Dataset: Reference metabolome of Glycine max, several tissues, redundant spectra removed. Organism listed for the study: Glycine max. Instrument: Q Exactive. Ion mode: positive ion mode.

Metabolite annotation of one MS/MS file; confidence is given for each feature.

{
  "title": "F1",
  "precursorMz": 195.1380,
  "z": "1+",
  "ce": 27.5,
  "peaks": [[79.054,999,"C6H7+"],[93.070,841,"C7H9+"],[135.117,544,"C10H15+ (C2H4O2 lost)"],[83.049,297,"C5H7O+"],[107.085,271,"C8H11+ (C4H8O2 lost)"],[57.070,155,"C4H9+"],[91.054,148,"C7H7+"],[97.065,132,"C6H9O+ (C6H10O lost)"],[125.060,115,"C7H9O2+ (C5H10 lost)"],[81.070,100,"C6H9+"],[69.070,95,"C5H9+"],[95.049,93,"C6H7O+"],[67.054,76,"C5H7+"],[107.049,67,"C7H7O+ (C5H12O lost)"],[149.132,66,"C11H17+ (CH2O2 lost)"],[133.101,55,"C10H13+ (C2H6O2 lost)"],[139.075,55,"C8H11O2+ (C4H8 lost)"],[81.033,48,"C5H5O+"]]
}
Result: The ion is C12H19O2+.

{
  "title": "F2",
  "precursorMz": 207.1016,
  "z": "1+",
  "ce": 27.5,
  "peaks": [[91.054,999,"C7H7+"],[147.080,790,"C10H11O+ (C2H4O2 lost)"],[119.085,727,"C9H11+ (C3H4O3 lost)"],[105.070,699,"C8H9+"],[129.070,332,"C10H9+ (C2H6O3 lost)"],[143.085,280,"C11H11+ (CH2O2 + H2O lost)"],[128.062,236,"C10H8+•"],[117.070,223,"C9H9+ (C3H6O3 lost)"],[67.054,184,"C5H7+"],[79.054,142,"C6H7+"],[207.100,95,"precursor"],[161.096,94,"C11H13O+ (CH2O2 lost)"],[189.090,90,"C12H13O2+ (H2O lost)"],[56.965,89],[133.101,77,"C10H13+ (C2H2O3 lost)"],[95.049,70,"C6H7O+"],[145.065,68,"C10H9O+ (C2H6O2 lost)"],[119.049,59,"C8H7O+ (C4H8O2 lost)"]]
}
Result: The ion is C12H15O3+.

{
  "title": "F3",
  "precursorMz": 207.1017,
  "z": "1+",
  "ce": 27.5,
  "peaks": [[91.054,999,"C7H7+"],[147.080,778,"C10H11O+ (C2H4O2 lost)"],[119.085,771,"C9H11+ (C3H4O3 lost)"],[105.070,637,"C8H9+"],[129.070,406,"C10H9+ (C2H6O3 lost)"],[143.085,305,"C11H11+ (CH2O2 + H2O lost)"],[128.062,260,"C10H8+•"],[67.054,200,"C5H7+"],[117.070,197,"C9H9+ (C3H6O3 lost)"],[79.054,159,"C6H7+"],[207.101,121,"precursor"],[189.091,98,"C12H13O2+ (H2O lost)"],[95.049,96,"C6H7O+"],[161.096,87,"C11H13O+ (CH2O2 lost)"],[165.091,77,"C10H13O2+ (C2H2O lost)"],[119.049,68,"C8H7O+ (C4H8O2 lost)"],[145.065,64,"C10H9O+ (C2H6O2 lost)"],[133.101,56,"C10H13+ (C2H2O3 lost)"]]
}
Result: The ion is C12H15O3+.

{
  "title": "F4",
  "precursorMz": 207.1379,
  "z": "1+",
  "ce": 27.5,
  "peaks": [[149.096,999,"C10H13O+ (C3H6O lost)"],[119.085,384,"C9H11+ (C4H8O2 lost)"],[207.137,371,"precursor"],[105.070,362,"C8H9+"],[91.054,328,"C7H7+"],[95.085,307,"C7H11+"],[189.127,297,"C13H17O+ (H2O lost)"],[85.028,285,"C4H5O2+"],[121.101,211,"C9H13+ (C4H6O2 lost)"],[93.070,189,"C7H9+"],[147.117,181,"C11H15+ (C2H4O2 lost)"],[67.054,158,"C5H7+"],[123.080,158,"C8H11O+ (C5H8O lost)"],[161.096,141,"C11H13O+ (C2H6O lost)"],[107.086,136,"C8H11+"],[147.080,132,"C10H11O+ (C3H8O lost)"],[120.081,125],[109.064,123,"C7H9O+ (C6H10O lost)"]]
}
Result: Ion C13H19O2+; neutral C13H18O2, RDBE 5; structure open.

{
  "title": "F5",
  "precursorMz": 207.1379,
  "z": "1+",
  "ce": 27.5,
  "peaks": [[149.096,999,"C10H13O+ (C3H6O lost)"],[95.085,244,"C7H11+"],[207.138,228,"precursor"],[105.070,213,"C8H9+"],[91.054,204,"C7H7+"],[123.080,164,"C8H11O+ (C5H8O lost)"],[119.085,157,"C9H11+ (C4H8O2 lost)"],[121.101,139,"C9H13+ (C4H6O2 lost)"],[189.127,134,"C13H17O+ (H2O lost)"],[67.054,133,"C5H7+"],[93.070,130,"C7H9+"],[143.049,123],[117.070,109,"C9H9+ (C4H10O2 lost)"],[107.085,100,"C8H11+"],[119.049,90,"C8H7O+ (C5H12O lost)"],[115.054,74],[161.132,73,"C12H17+ (CH2O2 lost)"],[73.065,69,"C4H9O+"]]
}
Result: Likely formula C13H18O2 ([M+H]+, ion C13H19O2+).
Candidates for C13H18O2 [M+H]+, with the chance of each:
- 6% 4-Oxo-b-ionone, CC(=O)C=CC1=C(C)C(=O)CCC1(C)C
- 4% 3,5,5-trimethyl-4-[(E)-3-oxobut-1-enyl]cyclohex-3-en-1-one, CC(=O)C=CC1=C(C)CC(=O)CC1(C)C
- 90% not listed

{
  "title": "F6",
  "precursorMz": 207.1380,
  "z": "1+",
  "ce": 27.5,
  "peaks": [[149.096,999,"C10H13O+ (C3H6O lost)"],[207.138,231,"precursor"],[95.085,190,"C7H11+"],[91.054,171,"C7H7+"],[123.080,163,"C8H11O+ (C5H8O lost)"],[105.070,162,"C8H9+"],[189.127,151,"C13H17O+ (H2O lost)"],[93.070,130,"C7H9+"],[121.101,130,"C9H13+ (C4H6O2 lost)"],[119.085,126,"C9H11+ (C4H8O2 lost)"],[143.049,106],[107.085,95,"C8H11+"],[119.049,95,"C8H7O+ (C5H12O lost)"],[117.070,91,"C9H9+ (C4H10O2 lost)"],[115.054,86],[147.044,78],[147.117,69,"C11H15+ (C2H4O2 lost)"],[67.054,68,"C5H7+"]]
}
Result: Likely formula C13H18O2 ([M+H]+, ion C13H19O2+).
Candidates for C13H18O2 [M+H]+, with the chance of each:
- 6% 4-Oxo-b-ionone, CC(=O)C=CC1=C(C)C(=O)CCC1(C)C
- 4% 3,5,5-trimethyl-4-[(E)-3-oxobut-1-enyl]cyclohex-3-en-1-one, CC(=O)C=CC1=C(C)CC(=O)CC1(C)C
- 90% not listed

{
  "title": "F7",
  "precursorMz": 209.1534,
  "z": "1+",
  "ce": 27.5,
  "peaks": [[55.055,999,"C4H7+"],[83.049,591,"C5H7O+"],[167.143,342,"C11H19O+ (C2H2O lost)"],[83.085,304,"C6H11+"],[151.112,244,"C10H15O+ (C3H6O lost)"],[209.154,165,"precursor"],[109.101,144,"C8H13+"],[107.085,135,"C8H11+"],[81.070,123,"C6H9+"],[121.101,81,"C9H13+ (C4H8O2 lost)"],[111.080,73,"C7H11O+ (C6H10O lost)"],[97.101,70,"C7H13+"],[125.095,70,"C8H13O+ (C5H8O lost)"],[123.117,68,"C9H15+ (C4H6O2 lost)"],[97.064,66,"C6H9O+"],[93.070,65,"C7H9+"],[95.085,63,"C7H11+"],[67.054,61,"C5H7+"]]
}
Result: The ion is C13H21O2+.

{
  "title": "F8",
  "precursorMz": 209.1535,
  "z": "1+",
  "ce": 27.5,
  "peaks": [[191.143,999,"C13H19O+ (H2O lost)"],[107.085,773,"C8H11+"],[121.101,769,"C9H13+ (C4H8O2 lost)"],[149.096,747,"C10H13O+ (C3H8O lost)"],[69.033,715,"C4H5O+"],[131.085,700,"C10H11+ (C3H10O2 lost)"],[93.070,617,"C7H9+"],[125.096,573,"C8H13O+ (C5H8O lost)"],[209.153,500,"precursor"],[167.106,482,"C10H15O2+ (C3H6 lost)"],[79.054,457,"C6H7+"],[91.054,366,"C7H7+"],[105.070,345,"C8H9+"],[173.132,329,"C13H17+ (2 H2O lost)"],[135.080,324,"C9H11O+ (C4H10O lost)"],[83.049,309,"C5H7O+"],[145.101,300,"C11H13+ (C2H8O2 lost)"],[81.070,269,"C6H9+"]]
}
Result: The ion is C13H21O2+.
